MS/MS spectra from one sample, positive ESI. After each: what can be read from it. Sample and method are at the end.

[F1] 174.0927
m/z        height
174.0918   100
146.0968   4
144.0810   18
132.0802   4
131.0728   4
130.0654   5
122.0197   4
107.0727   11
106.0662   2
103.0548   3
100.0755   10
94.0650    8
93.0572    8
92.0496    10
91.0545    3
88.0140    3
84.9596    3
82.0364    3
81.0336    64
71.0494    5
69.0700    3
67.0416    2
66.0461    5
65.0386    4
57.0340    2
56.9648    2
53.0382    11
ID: The ion is C11H12NO+. Estimated probability 0.99. Elutes at 2.5 min.
Fragment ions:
  m/z 174.0918 C11H12NO+ (precursor)
  m/z 146.0968 C10H12N+
  m/z 144.0810 C10H10N+
  m/z 132.0802 C9H10N+
  m/z 130.0654 C9H8N+
  m/z 103.0548 C8H7+
  m/z 94.0650 C6H8N+
  m/z 92.0496 C6H6N+
  m/z 91.0545 C7H7+
  m/z 81.0336 C5H5O+
  m/z 71.0494 C4H7O+
  m/z 69.0700 C5H9+
  m/z 65.0386 C5H5+
  m/z 53.0382 C4H5+

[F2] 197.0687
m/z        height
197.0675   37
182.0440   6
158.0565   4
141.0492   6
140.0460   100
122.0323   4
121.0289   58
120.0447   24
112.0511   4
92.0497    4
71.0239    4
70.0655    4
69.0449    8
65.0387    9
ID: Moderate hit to 1,7-dimethyluric acid, c1(=O)[nH]c2[nH]c(=O)n(C)c2c(=O)n1C; C7H8N4O3 as [M+H]+. The formula is firmer than the structure. Elutes at 2.2 min.
Fragment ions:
  m/z 197.0675 C7H9N4O3+ (precursor)
  m/z 158.0565 C5H8N3O3+
  m/z 140.0460 C5H6N3O2+
  m/z 112.0511 C4H6N3O+
  m/z 71.0239 C2H3N2O+
  m/z 69.0449 C3H5N2+

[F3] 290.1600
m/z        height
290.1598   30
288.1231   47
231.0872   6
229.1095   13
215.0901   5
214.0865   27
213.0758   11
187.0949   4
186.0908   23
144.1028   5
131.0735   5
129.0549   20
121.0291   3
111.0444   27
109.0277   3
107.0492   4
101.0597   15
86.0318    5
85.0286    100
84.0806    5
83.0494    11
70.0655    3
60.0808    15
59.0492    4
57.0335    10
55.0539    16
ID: Lipid: CAR 6:1;O2 (C13H23NO6, [M+H]+). The places of the oxygens and of any double bond are not determined. Elutes at 2.0 min.
Fragment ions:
  m/z 290.1598 C13H24NO6+ (precursor)
  m/z 231.0872 C10H15O6+
  m/z 229.1095 C11H17O5+
  m/z 213.0758 C10H13O5+
  m/z 186.0908 C12H12NO+
  m/z 144.1028 C7H14NO2+
  m/z 129.0549 C6H9O3+
  m/z 111.0444 C6H7O2+
  m/z 101.0597 C5H9O2+
  m/z 85.0286 C4H5O2+
  m/z 84.0806 C5H10N+
  m/z 83.0494 C5H7O+
  m/z 60.0808 C3H10N+
  m/z 57.0335 C3H5O+
  m/z 55.0539 C4H7+

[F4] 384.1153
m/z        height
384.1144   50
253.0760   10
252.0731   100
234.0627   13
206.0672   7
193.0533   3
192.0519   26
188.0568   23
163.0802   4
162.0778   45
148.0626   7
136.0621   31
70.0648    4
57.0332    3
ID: Putatively S-N6-succinyladenosine (C14H17N5O8, [M+H]+): O=C(O)CC(Nc1ncnc2c1ncn2C1OC(CO)C(O)C1O)C(=O)O. Elutes at 1.9 min.
Fragment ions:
  m/z 384.1144 C14H18N5O8+ (precursor)
  m/z 252.0731 C9H10N5O4+
  m/z 148.0626 C6H6N5+
  m/z 57.0332 C3H5O+

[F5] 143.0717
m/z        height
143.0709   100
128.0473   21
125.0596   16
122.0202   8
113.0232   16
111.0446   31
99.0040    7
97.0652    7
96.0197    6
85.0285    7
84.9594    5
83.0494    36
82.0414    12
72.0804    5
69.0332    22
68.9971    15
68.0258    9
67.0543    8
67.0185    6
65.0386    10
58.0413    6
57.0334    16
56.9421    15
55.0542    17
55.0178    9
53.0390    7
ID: Likely formula C7H10O3 ([M+H]+, ion C7H11O3+). Estimated probability 0.93. Elutes at 2.4 min.
Fragment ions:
  m/z 143.0709 C7H11O3+ (precursor)
  m/z 125.0596 C7H9O2+
  m/z 113.0232 C5H5O3+
  m/z 111.0446 C6H7O2+
  m/z 97.0652 C6H9O+
  m/z 85.0285 C4H5O2+
  m/z 83.0494 C5H7O+
  m/z 69.0332 C4H5O+
  m/z 68.9971 C3HO2+
  m/z 67.0543 C5H7+
  m/z 67.0185 C4H3O+
  m/z 65.0386 C5H5+
  m/z 57.0334 C3H5O+
  m/z 55.0542 C4H7+
  m/z 55.0178 C3H3O+
  m/z 53.0390 C4H5+
Possible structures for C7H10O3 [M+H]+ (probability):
  2,3-dimethoxycyclopent-2-en-1-one, COC1=C(OC)C(=O)CC1 18%
  4-methoxy-5,5-dimethylfuran-2-one, COC1=CC(=O)OC1(C)C 10%
  3,4-dimethoxycyclopent-2-en-1-one, COC1=CC(=O)CC1OC 7%
  COC1=CC(=O)OCC1C (in silico) 4%
  3,5-dimethoxycyclopent-2-en-1-one, COC1=CC(=O)C(OC)C1 3%
  something else 58%

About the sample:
Organism or sample type: Homo sapiens
Acquired on: impact II
Preparation in this study: Standard mixture and urine analysed by reversed-phase LC, positive electrospray ionization, Bruker impact II QTOF, data-dependent acquisition; high and low sample amounts, triplicate injections.
This injection: material: urine; method: reversed-phase, positive mode; dose: High concentration
Project: MetaboLights MTBLS1572 - GNPS Comparison of Full-Scan, Data-Dependent, and Data-Independent Acquisition Modes in Liquid Chromatography-Mass Spectrometry Based Untargeted Metabolomics.
